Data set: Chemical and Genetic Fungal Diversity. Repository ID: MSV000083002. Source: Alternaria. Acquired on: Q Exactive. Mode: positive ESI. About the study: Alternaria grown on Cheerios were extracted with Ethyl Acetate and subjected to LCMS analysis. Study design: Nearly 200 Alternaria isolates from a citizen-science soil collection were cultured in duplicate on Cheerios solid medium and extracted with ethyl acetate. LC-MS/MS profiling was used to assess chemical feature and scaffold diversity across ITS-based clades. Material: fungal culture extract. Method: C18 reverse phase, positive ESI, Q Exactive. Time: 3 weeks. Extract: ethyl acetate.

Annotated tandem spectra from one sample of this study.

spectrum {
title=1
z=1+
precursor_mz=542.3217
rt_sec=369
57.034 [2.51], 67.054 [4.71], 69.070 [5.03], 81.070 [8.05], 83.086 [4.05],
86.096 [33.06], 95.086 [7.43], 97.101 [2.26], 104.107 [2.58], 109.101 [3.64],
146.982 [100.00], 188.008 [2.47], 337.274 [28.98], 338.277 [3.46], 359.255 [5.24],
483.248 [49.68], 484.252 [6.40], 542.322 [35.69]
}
Main product ions: 483.248 C23H41NaO7P+, 146.982 C2H5NaO4P+. Likely formula C26H50NO7P ([M+Na]+, ion C26H50NNaO7P+).

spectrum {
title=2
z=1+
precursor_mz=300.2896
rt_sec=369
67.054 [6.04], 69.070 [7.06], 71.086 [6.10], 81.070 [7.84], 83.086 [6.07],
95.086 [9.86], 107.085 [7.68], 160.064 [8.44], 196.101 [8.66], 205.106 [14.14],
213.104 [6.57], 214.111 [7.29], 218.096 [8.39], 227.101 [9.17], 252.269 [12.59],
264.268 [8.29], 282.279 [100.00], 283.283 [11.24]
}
Main product ions: 282.279 C18H36NO+, 252.269 C17H34N+. Ion formula C18H38NO2+; adduct and structure open.

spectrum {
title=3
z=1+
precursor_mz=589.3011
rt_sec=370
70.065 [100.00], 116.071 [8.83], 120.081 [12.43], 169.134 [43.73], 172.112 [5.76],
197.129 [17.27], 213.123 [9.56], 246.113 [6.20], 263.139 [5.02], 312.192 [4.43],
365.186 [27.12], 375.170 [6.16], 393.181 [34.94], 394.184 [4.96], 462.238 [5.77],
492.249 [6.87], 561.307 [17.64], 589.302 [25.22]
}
Assigned ions: 393.181 C23H25N2O4+, 169.134 C9H17N2O+, 70.065 C4H8N+. Likely formula C33H40N4O6 ([M+H]+, ion C33H41N4O6+). Class: Peptidomimetics.
Structure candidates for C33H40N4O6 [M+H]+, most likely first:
- 0.21 CC(C)C1NC(=O)C2CCCN2C(=O)C(Cc2ccccc2)NC(=O)C(Cc2ccccc2)OC(=O)C2CCCN2C1=O (in silico)
- 0.79 not listed

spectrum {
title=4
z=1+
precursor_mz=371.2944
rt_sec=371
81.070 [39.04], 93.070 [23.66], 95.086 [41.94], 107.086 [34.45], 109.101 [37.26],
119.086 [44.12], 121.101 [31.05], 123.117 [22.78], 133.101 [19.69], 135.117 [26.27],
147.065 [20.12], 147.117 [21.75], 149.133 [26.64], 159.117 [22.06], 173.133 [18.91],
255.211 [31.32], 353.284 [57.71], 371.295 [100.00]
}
Assigned ions: 353.284 C25H37O+, 119.086 C9H11+, 109.101 C8H13+, 107.086 C8H11+, 95.086 C7H11+, 81.070 C6H9+. Ion formula C25H39O2+; adduct and structure open.

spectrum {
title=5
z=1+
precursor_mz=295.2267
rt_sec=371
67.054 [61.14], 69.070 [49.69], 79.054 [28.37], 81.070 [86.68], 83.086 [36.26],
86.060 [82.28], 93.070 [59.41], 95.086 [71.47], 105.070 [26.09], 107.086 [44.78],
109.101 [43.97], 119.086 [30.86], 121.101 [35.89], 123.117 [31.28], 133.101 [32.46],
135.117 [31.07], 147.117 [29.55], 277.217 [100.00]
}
Fragment formulas: 277.217 C18H29O2+, 95.086 C7H11+, 81.070 C6H9+. Ion formula C18H31O3+; adduct and structure open.

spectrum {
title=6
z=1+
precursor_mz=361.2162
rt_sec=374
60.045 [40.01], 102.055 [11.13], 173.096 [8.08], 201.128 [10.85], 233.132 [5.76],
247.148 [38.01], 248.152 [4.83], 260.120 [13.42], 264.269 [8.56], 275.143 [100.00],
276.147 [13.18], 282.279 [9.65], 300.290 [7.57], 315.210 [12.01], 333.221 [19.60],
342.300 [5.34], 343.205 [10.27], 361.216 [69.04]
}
Main product ions: 333.221 C24H29O+, 275.143 C20H19O+, 247.148 C19H19+. Ion formula C25H29O2+; adduct and structure open.

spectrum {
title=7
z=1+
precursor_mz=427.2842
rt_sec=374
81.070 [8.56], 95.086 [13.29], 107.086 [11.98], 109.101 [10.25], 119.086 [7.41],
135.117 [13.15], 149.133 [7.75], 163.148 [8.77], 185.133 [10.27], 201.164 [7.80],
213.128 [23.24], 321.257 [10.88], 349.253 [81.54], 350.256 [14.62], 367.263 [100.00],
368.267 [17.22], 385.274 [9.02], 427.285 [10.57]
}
Main product ions: 367.263 C25H35O2+, 349.253 C25H33O+, 213.128 C15H17O+. Ion formula C27H39O4+; adduct and structure open.

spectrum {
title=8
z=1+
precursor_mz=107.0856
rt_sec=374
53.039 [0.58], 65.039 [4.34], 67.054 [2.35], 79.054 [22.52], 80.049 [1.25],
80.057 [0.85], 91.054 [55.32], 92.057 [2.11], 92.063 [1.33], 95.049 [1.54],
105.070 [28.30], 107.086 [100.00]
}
Peaks explained: 91.054 C7H7+, 79.054 C6H7+, 67.054 C5H7+, 65.039 C5H5+. Ion formula C8H11+; adduct and structure open. Possibly an in-source product of 4.

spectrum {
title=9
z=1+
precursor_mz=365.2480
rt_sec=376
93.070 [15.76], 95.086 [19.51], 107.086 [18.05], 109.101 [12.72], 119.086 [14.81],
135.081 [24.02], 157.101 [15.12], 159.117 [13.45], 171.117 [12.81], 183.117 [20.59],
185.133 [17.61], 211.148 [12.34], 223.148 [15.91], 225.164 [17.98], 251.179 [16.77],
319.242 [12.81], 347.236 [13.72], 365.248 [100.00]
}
Assigned ions: 183.117 C14H15+, 135.081 C9H11O+, 107.086 C8H11+, 95.086 C7H11+. Ion formula C25H33O2+; adduct and structure open.

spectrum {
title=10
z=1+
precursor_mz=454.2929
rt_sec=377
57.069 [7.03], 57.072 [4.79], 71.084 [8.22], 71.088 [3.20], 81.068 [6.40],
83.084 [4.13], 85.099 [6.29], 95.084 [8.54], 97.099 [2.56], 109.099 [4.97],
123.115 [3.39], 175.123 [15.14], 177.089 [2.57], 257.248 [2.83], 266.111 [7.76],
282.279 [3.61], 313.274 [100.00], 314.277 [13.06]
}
Lipid: LPE 16:0 (C21H44NO7P, [M+H]+).

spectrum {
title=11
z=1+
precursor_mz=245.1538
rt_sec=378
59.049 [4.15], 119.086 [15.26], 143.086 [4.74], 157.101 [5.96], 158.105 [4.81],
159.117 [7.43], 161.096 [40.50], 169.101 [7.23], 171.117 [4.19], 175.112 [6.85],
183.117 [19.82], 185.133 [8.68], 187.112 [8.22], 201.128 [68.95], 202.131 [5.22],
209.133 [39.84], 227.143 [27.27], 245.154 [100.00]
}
Assigned ions: 227.143 C16H19O+, 209.133 C16H17+, 201.128 C14H17O+, 161.096 C11H13O+. Ion formula C16H21O2+; adduct and structure open.

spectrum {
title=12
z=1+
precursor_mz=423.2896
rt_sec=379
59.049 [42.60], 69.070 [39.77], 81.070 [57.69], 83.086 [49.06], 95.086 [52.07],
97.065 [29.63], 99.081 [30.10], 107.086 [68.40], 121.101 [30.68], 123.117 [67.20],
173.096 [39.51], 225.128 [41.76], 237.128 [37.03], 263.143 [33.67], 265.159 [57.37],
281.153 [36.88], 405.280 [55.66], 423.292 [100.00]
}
Assigned ions: 405.280 C28H37O2+, 265.159 C19H21O+, 123.117 C9H15+, 107.086 C8H11+, 95.086 C7H11+, 81.070 C6H9+. Ion formula C28H39O3+; adduct and structure open.
